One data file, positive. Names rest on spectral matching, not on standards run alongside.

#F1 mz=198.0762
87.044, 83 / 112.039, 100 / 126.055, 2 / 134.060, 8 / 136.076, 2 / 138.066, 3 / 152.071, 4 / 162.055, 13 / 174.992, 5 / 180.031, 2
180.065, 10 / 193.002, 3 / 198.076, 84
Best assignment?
Ion C9H12NO4+, likely [M+H]+ of C9H11NO4; structure open. Observed at 0.7 min.
Peak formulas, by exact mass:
  87.044: C4H7O2+ (loss of C5H5NO2)
  112.039: C5H6NO2+ (loss of C4H6O2)
  134.060: C8H8NO+ (loss of CH2O2 + H2O)
  162.055: C9H8NO2+ (loss of 2 H2O)
  180.065: C9H10NO3+ (loss of H2O)
  198.076: C9H12NO4+ (precursor)

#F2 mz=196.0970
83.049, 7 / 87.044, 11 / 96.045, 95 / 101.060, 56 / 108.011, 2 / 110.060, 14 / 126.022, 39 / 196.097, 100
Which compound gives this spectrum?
The ion is C10H14NO3+. Observed at 0.7 min.
Peak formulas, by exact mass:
  83.049: C5H7O+ (loss of C5H7NO2)
  87.044: C4H7O2+ (loss of C6H7NO)
  96.045: C5H6NO+ (loss of C5H8O2)
  101.060: C5H9O2+ (loss of C5H5NO)
  110.060: C6H8NO+ (loss of C4H6O2)
  196.097: C10H14NO3+ (precursor)
Chance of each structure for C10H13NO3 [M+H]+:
  5-(4-oxo-1-pyridinyl)pentanoic acid, O=C(O)CCCCn1ccc(=O)cc1: 0.13
  other: 0.87

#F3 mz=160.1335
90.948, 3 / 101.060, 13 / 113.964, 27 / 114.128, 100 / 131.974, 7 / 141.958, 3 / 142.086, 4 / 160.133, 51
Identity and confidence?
The ion is C8H18NO2+. Observed at 0.7 min.
Peak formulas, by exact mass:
  101.060: C5H9O2+ (loss of C3H9N)
  114.128: C7H16N+ (loss of CH2O2)
  160.133: C8H18NO2+ (precursor)

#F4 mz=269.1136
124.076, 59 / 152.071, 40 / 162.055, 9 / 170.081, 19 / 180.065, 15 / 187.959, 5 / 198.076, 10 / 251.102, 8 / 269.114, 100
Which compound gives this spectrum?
The ion is C12H17N2O5+. Class: Carboxylic acids and derivatives. Observed at 0.9 min.
Peak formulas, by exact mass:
  124.076: C7H10NO+ (loss of C5H7NO4)
  152.071: C8H10NO2+ (loss of C4H7NO3)
  162.055: C9H8NO2+ (loss of C3H9NO3)
  170.081: C8H12NO3+ (loss of C4H5NO2)
  180.065: C9H10NO3+ (loss of C3H7NO2)
  198.076: C9H12NO4+ (loss of C3H5NO)
  251.102: C12H15N2O4+ (loss of H2O)
  269.114: C12H17N2O5+ (precursor)

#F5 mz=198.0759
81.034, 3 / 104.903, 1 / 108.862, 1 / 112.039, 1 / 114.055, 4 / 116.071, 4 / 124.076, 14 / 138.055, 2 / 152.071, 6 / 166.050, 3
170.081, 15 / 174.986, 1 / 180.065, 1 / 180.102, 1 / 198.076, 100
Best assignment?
The ion is C9H12NO4+. Observed at 0.9 min.
Peak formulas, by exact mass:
  81.034: C5H5O+ (loss of C4H7NO3)
  112.039: C5H6NO2+ (loss of C4H6O2)
  114.055: C5H8NO2+ (loss of C4H4O2)
  116.071: C5H10NO2+ (loss of C4H2O2)
  124.076: C7H10NO+ (loss of C2H2O3)
  138.055: C7H8NO2+ (loss of C2H4O2)
  152.071: C8H10NO2+ (loss of CH2O2)
  166.050: C8H8NO3+ (loss of CH4O)
  170.081: C8H12NO3+ (loss of CO)
  180.065: C9H10NO3+ (loss of H2O)
  198.076: C9H12NO4+ (precursor)

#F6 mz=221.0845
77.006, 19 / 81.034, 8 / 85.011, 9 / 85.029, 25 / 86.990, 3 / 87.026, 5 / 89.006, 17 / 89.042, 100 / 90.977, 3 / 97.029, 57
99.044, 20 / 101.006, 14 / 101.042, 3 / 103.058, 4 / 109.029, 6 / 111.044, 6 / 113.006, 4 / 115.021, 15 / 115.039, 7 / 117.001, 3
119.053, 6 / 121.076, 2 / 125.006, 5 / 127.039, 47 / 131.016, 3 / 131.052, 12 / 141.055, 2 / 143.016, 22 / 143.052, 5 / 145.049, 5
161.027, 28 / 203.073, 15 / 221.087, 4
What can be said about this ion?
The ion is C9H17O4S+. Class: Organooxygen compounds. Observed at 0.9 min.
Peak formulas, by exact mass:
  77.006: C2H5OS+ (loss of C7H12O3)
  81.034: C5H5O+ (loss of C4H12O3S)
  85.011: C4H5S+ (loss of C5H12O4)
  85.029: C4H5O2+ (loss of C5H12O2S)
  87.026: C4H7S+ (loss of C5H10O4)
  89.006: C3H5OS+ (loss of C6H12O3)
  89.042: C4H9S+ (loss of C5H8O4)
  97.029: C5H5O2+ (loss of C4H12O2S)
  99.044: C5H7O2+ (loss of C4H10O2S)
  101.006: C4H5OS+ (loss of C5H12O3)
  109.029: C6H5O2+ (loss of C3H12O2S)
  111.044: C6H7O2+ (loss of C3H10O2S)
  115.021: C5H7OS+ (loss of C4H10O3)
  115.039: C5H7O3+ (loss of C4H10OS)
  119.053: C5H11OS+ (loss of C4H6O3)
  125.006: C6H5OS+ (loss of C3H12O3)
  127.039: C6H7O3+ (loss of C3H10OS)
  131.052: C6H11OS+ (loss of C3H6O3)
  143.016: C6H7O2S+ (loss of C3H10O2)
  143.052: C7H11OS+ (loss of C2H6O3)
  145.049: C6H9O4+ (loss of C3H8S)
  161.027: C6H9O3S+ (loss of C3H8O)
  203.073: C9H15O3S+ (loss of H2O)

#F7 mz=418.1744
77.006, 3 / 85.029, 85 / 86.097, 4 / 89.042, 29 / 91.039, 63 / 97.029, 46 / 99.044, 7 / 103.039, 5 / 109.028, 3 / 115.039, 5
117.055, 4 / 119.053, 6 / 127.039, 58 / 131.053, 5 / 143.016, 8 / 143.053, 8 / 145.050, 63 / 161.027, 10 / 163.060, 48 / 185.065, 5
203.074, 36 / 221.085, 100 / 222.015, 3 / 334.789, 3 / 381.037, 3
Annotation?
Ion C15H32NO10S+, likely [M+NH4]+ of C15H28O10S; structure open. Class: Organooxygen compounds. Observed at 1.0 min.
Peak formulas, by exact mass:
  85.029: C4H5O2+
  89.042: C4H9S+
  91.039: C3H7O3+
  97.029: C5H5O2+
  99.044: C5H7O2+
  103.039: C4H7O3+
  115.039: C5H7O3+
  119.053: C5H11OS+
  127.039: C6H7O3+
  131.053: C6H11OS+
  143.016: C6H7O2S+
  143.053: C7H11OS+
  145.050: C6H9O4+
  161.027: C6H9O3S+
  163.060: C6H11O5+
  203.074: C9H15O3S+
  221.085: C9H17O4S+ (loss of C6H15NO6)
Chance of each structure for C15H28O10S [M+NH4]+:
  CC(C)SC1OC(CO)C(O)C(O)C1OC1OC(CO)C(O)C(O)C1O: 0.10
  CC(C)SC1OC(CO)C(OC2OC(CO)C(O)C(O)C2O)C(O)C1O (in silico): 0.04
  other: 0.86

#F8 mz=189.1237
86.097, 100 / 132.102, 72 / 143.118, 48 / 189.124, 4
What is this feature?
Ion C8H17N2O3+, likely [M+H]+ of C8H16N2O3; structure open. Class: Carboxylic acids and derivatives. Observed at 1.1 min.
Peak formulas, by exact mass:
  86.097: C5H12N+ (loss of C3H5NO3)
  132.102: C6H14NO2+ (loss of C2H3NO)
  143.118: C7H15N2O+ (loss of CH2O2)
  189.124: C8H17N2O3+ (precursor)
Chance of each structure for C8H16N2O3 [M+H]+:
  Gly-Ile, CCC(C)C(NC(=O)CN)C(=O)O: 0.16
  Gly-Leu, CC(C)CC(NC(=O)CN)C(=O)O: 0.12
  other: 0.72

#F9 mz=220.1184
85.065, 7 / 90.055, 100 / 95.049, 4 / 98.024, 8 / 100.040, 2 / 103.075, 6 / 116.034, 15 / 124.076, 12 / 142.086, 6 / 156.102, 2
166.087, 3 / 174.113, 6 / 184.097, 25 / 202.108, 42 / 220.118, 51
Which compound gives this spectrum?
[M+H]+ of pantothenic acid (C9H17NO5); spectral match. CC(C)(CO)C(O)C(=O)NCCC(=O)O Stereochemistry is not determined. Compound class: Organooxygen compounds. Observed at 1.1 min.
Peak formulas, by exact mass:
  85.065: C5H9O+ (loss of C4H9NO4)
  90.055: C3H8NO2+ (loss of C6H10O3)
  95.049: C6H7O+ (loss of C3H11NO4)
  98.024: C4H4NO2+ (loss of C5H14O3)
  100.040: C4H6NO2+ (loss of C5H12O3)
  103.075: C5H11O2+ (loss of C4H7NO3)
  116.034: C4H6NO3+ (loss of C5H12O2)
  124.076: C7H10NO+ (loss of C2H8O4)
  142.086: C7H12NO2+ (loss of C2H6O3)
  156.102: C8H14NO2+ (loss of CH2O2 + H2O)
  166.087: C9H12NO2+ (loss of 3 H2O)
  174.113: C8H16NO3+ (loss of CH2O2)
  184.097: C9H14NO3+ (loss of 2 H2O)
  202.108: C9H16NO4+ (loss of H2O)
  220.118: C9H18NO5+ (precursor)

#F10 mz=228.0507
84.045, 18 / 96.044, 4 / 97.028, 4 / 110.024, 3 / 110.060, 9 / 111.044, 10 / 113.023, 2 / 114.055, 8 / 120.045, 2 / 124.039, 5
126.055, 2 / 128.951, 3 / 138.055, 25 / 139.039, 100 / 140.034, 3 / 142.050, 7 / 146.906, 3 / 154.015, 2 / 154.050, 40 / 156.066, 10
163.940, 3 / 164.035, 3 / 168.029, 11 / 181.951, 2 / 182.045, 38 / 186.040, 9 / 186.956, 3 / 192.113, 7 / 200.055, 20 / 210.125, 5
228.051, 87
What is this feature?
The ion is C9H10NO6+. Observed at 1.1 min.
Peak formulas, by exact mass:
  84.045: C4H6NO+ (loss of C5H4O5)
  96.044: C5H6NO+ (loss of C4H4O5)
  110.060: C6H8NO+ (loss of C3H2O5)
  111.044: C6H7O2+ (loss of C3H3NO4)
  114.055: C5H8NO2+ (loss of C4H2O4)
  124.039: C6H6NO2+ (loss of C3H4O4)
  138.055: C7H8NO2+ (loss of C2H2O4)
  139.039: C7H7O3+ (loss of C2H3NO3)
  142.050: C6H8NO3+ (loss of C3H2O3)
  154.050: C7H8NO3+ (loss of C2H2O3)
  156.066: C7H10NO3+ (loss of C2O3)
  168.029: C7H6NO4+ (loss of C2H4O2)
  182.045: C8H8NO4+ (loss of CH2O2)
  186.040: C7H8NO5+ (loss of C2H2O)
  200.055: C8H10NO5+ (loss of CO)
  228.051: C9H10NO6+ (precursor)

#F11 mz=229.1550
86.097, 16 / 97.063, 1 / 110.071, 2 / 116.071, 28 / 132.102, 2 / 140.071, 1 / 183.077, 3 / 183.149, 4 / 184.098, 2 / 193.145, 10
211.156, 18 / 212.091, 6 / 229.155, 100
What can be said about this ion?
Ion C11H21N2O3+, likely [M+H]+ of C11H20N2O3; structure open. Class: Carboxylic acids and derivatives. Observed at 1.4 min.
Peak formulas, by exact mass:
  86.097: C5H12N+ (loss of C6H9NO3)
  116.071: C5H10NO2+ (loss of C6H11NO)
  132.102: C6H14NO2+ (loss of C5H7NO)
  140.071: C7H10NO2+ (loss of C4H11NO)
  183.149: C10H19N2O+ (loss of CH2O2)
  184.098: C9H14NO3+ (loss of C2H7N)
  229.155: C11H21N2O3+ (precursor)
Chance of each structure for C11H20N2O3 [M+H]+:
  H-Ile-Pro-OH, CCC(C)C(N)C(=O)N1CCCC1C(=O)O: 0.12
  Leucylproline, CC(C)CC(N)C(=O)N1CCCC1C(=O)O: 0.08
  other: 0.80

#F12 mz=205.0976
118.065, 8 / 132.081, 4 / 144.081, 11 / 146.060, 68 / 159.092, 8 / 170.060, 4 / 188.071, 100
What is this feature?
Tryptophan, C11H12N2O2, [M+H]+, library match (level 2). SMILES NC(Cc1c[nH]c2ccccc12)C(=O)O Could also be O=C(O)CNCc1c[nH]c2ccccc12. Class: Organoheterocyclic compounds / Indoles and derivatives. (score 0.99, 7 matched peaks). Observed at 1.9 min.
Peak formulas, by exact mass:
  118.065: C8H8N+ (loss of C3H5NO2)
  132.081: C9H10N+ (loss of C2H3NO2)
  144.081: C10H10N+ (loss of CH3NO2)
  146.060: C9H8NO+ (loss of C2H5NO)
  159.092: C10H11N2+ (loss of CH2O2)
  170.060: C11H8NO+ (loss of H2O + NH3)
  188.071: C11H10NO2+ (loss of NH3)

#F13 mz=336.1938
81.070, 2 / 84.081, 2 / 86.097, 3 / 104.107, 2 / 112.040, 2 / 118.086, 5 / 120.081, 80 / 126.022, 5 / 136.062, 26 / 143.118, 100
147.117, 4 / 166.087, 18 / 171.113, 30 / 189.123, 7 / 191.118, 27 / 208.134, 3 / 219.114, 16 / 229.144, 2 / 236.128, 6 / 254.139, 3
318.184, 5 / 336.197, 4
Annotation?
Ion C17H26N3O4+, likely [M+H]+ of C17H25N3O4; structure open. Observed at 2.2 min.
Peak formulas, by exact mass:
  118.086: C5H12NO2+
  120.081: C8H10N+
  143.118: C7H15N2O+ (loss of C10H11NO3)
  147.117: C11H15+ (loss of C6H11N3O4)
  166.087: C9H12NO2+ (loss of C8H14N2O2)
  171.113: C8H15N2O2+ (loss of C9H11NO2)
  189.123: C8H17N2O3+ (loss of C9H9NO)
  191.118: C11H15N2O+ (loss of C6H11NO3)
  219.114: C12H15N2O2+ (loss of C5H11NO2)
  236.128: C13H18NO3+ (loss of C4H8N2O)
Chance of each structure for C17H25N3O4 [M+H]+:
  Gly-Leu-Phe, CC(C)CC(NC(=O)CN)C(=O)NC(Cc1ccccc1)C(=O)O: 0.19
  Leu-Gly-Phe, CC(C)CC(N)C(=O)NCC(=O)NC(Cc1ccccc1)C(=O)O: 0.05
  Val-Ala-Phe, CC(NC(=O)C(N)C(C)C)C(=O)NC(Cc1ccccc1)C(=O)O: 0.04
  other: 0.72

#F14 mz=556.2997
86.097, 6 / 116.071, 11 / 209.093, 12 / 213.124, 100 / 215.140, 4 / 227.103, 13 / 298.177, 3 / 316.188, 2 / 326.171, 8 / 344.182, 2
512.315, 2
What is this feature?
Ion C25H42N5O9+, likely [M+H]+ of C25H41N5O9; structure open. Observed at 2.2 min.
Peak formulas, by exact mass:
  86.097: C5H12N+
  116.071: C5H10NO2+
  209.093: C10H13N2O3+
  213.124: C10H17N2O3+
  227.103: C10H15N2O4+
  326.171: C15H24N3O5+

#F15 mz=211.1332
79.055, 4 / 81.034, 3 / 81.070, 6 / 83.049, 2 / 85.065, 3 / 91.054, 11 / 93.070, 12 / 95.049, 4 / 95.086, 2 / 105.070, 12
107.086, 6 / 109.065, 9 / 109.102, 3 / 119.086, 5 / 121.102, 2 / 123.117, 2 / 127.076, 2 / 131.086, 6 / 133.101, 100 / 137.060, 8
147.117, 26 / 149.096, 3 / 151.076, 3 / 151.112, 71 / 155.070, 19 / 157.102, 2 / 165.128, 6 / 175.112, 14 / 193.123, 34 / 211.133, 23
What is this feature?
[M+H]+ of Jasmonic acid (C12H18O3); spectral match. C(=O)(O)CC1CCC(=O)C1CC=CCC Isomers are not excluded. (Lipids and lipid-like molecules > Fatty Acyls). Observed at 2.3 min.
Peak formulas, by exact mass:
  79.055: C6H7+ (loss of C6H12O3)
  81.070: C6H9+ (loss of C6H10O3)
  83.049: C5H7O+ (loss of C7H12O2)
  85.065: C5H9O+ (loss of C7H10O2)
  91.054: C7H7+ (loss of C5H12O3)
  93.070: C7H9+ (loss of C5H10O3)
  95.049: C6H7O+ (loss of C6H12O2)
  95.086: C7H11+ (loss of C5H8O3)
  105.070: C8H9+ (loss of C4H10O3)
  107.086: C8H11+ (loss of C4H8O3)
  109.065: C7H9O+ (loss of C5H10O2)
  109.102: C8H13+ (loss of C4H6O3)
  119.086: C9H11+ (loss of C3H8O3)
  121.102: C9H13+ (loss of C3H6O3)
  123.117: C9H15+ (loss of C3H4O3)
  127.076: C7H11O2+ (loss of C5H8O)
  131.086: C10H11+ (loss of C2H8O3)
  133.101: C10H13+ (loss of C2H6O3)
  137.060: C8H9O2+ (loss of C4H10O)
  147.117: C11H15+ (loss of CH2O2 + H2O)
  149.096: C10H13O+ (loss of C2H6O2)
  151.076: C9H11O2+ (loss of C3H8O)
  151.112: C10H15O+ (loss of C2H4O2)
  155.070: C8H11O3+ (loss of C4H8)
  157.102: C12H13+ (loss of 3 H2O)
  165.128: C11H17O+ (loss of CH2O2)
  175.112: C12H15O+ (loss of 2 H2O)
  193.123: C12H17O2+ (loss of H2O)
  211.133: C12H19O3+ (precursor)

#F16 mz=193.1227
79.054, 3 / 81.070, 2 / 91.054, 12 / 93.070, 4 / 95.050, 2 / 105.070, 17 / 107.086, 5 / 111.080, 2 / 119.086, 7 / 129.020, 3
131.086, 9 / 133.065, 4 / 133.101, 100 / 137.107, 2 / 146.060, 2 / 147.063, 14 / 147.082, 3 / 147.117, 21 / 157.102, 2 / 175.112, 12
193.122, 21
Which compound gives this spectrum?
The ion is C12H17O2+. May be an in-source fragment of F15. Observed at 2.3 min.
Peak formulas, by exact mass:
  91.054: C7H7+ (loss of C5H10O2)
  93.070: C7H9+ (loss of C5H8O2)
  105.070: C8H9+ (loss of C4H8O2)
  107.086: C8H11+ (loss of C4H6O2)
  119.086: C9H11+ (loss of C3H6O2)
  131.086: C10H11+ (loss of C2H6O2)
  133.065: C9H9O+ (loss of C3H8O)
  133.101: C10H13+ (loss of C2H4O2)
  147.117: C11H15+ (loss of CH2O2)
  175.112: C12H15O+ (loss of H2O)
  193.122: C12H17O2+ (precursor)

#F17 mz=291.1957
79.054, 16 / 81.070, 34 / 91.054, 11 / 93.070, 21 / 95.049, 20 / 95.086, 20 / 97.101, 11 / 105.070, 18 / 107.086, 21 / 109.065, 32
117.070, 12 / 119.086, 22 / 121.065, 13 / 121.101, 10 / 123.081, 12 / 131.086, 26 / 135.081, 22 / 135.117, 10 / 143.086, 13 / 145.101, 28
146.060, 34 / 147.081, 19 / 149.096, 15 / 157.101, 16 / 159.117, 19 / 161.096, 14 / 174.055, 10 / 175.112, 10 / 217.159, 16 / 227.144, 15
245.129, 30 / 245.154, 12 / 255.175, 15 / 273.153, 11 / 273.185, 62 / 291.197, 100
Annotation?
The ion is C18H27O3+. Observed at 2.5 min.
Peak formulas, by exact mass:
  79.054: C6H7+
  81.070: C6H9+
  91.054: C7H7+
  93.070: C7H9+ (loss of C11H18O3)
  95.049: C6H7O+ (loss of C12H20O2)
  95.086: C7H11+ (loss of C11H16O3)
  97.101: C7H13+ (loss of C11H14O3)
  105.070: C8H9+ (loss of C10H18O3)
  107.086: C8H11+ (loss of C10H16O3)
  109.065: C7H9O+ (loss of C11H18O2)
  117.070: C9H9+ (loss of C9H18O3)
  119.086: C9H11+ (loss of C9H16O3)
  121.065: C8H9O+ (loss of C10H18O2)
  121.101: C9H13+ (loss of C9H14O3)
  123.081: C8H11O+ (loss of C10H16O2)
  131.086: C10H11+ (loss of C8H16O3)
  135.081: C9H11O+ (loss of C9H16O2)
  135.117: C10H15+ (loss of C8H12O3)
  143.086: C11H11+ (loss of C7H16O3)
  145.101: C11H13+ (loss of C7H14O3)
  147.081: C10H11O+ (loss of C8H16O2)
  149.096: C10H13O+ (loss of C8H14O2)
  157.101: C12H13+ (loss of C6H14O3)
  159.117: C12H15+ (loss of C6H12O3)
  161.096: C11H13O+ (loss of C7H14O2)
  175.112: C12H15O+ (loss of C6H12O2)
  217.159: C15H21O+ (loss of C3H6O2)
  227.144: C16H19O+ (loss of C2H8O2)
  245.154: C16H21O2+ (loss of C2H6O)
  255.175: C18H23O+ (loss of 2 H2O)
  273.185: C18H25O2+ (loss of H2O)
  291.197: C18H27O3+ (precursor)

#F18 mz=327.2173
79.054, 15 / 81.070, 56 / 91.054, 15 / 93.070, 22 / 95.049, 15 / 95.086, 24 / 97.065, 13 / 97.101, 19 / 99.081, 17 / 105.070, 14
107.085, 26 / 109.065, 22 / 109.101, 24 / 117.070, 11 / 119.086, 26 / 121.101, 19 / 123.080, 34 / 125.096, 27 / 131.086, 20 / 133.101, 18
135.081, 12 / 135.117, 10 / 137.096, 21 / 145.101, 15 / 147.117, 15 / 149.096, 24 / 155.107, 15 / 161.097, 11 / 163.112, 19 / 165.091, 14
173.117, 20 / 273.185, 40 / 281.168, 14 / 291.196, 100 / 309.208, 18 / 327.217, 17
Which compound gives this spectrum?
Ion C18H31O5+, likely [M+H]+ of C18H30O5; structure open. Observed at 2.6 min.
Peak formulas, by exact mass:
  79.054: C6H7+
  81.070: C6H9+
  91.054: C7H7+
  93.070: C7H9+
  95.049: C6H7O+
  95.086: C7H11+
  97.065: C6H9O+
  97.101: C7H13+
  99.081: C6H11O+
  105.070: C8H9+
  107.085: C8H11+
  109.065: C7H9O+
  109.101: C8H13+
  117.070: C9H9+
  119.086: C9H11+
  121.101: C9H13+
  123.080: C8H11O+
  125.096: C8H13O+
  131.086: C10H11+ (loss of C8H20O5)
  133.101: C10H13+ (loss of C8H18O5)
  135.081: C9H11O+ (loss of C9H20O4)
  135.117: C10H15+ (loss of C8H16O5)
  137.096: C9H13O+ (loss of C9H18O4)
  145.101: C11H13+ (loss of C7H18O5)
  147.117: C11H15+ (loss of C7H16O5)
  149.096: C10H13O+ (loss of C8H18O4)
  155.107: C9H15O2+ (loss of C9H16O3)
  161.097: C11H13O+ (loss of C7H18O4)
  163.112: C11H15O+ (loss of C7H16O4)
  165.091: C10H13O2+ (loss of C8H18O3)
  173.117: C9H17O3+ (loss of C9H14O2)
  273.185: C18H25O2+ (loss of 3 H2O)
  291.196: C18H27O3+ (loss of 2 H2O)
  327.217: C18H31O5+ (precursor)

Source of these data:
Species: Mus musculus
Mass spectrometer: Q Exactive
Study design: Fecal metabolomics of mice on normal chow or high-fat diet, given a bile salt hydrolase (BSH) treatment, an inactive BSH control, or a vehicle. The design tests how BSH activity and diet change the fecal metabolome.
Preparation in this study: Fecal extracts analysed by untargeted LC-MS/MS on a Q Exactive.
Run details: treatment: BSH inactive (BSH-); material: feces; medium: normal chow diet
Data set: BSH diet mouse fecal QE
Tags: bile, bile salt hydrolase, diet, fecal
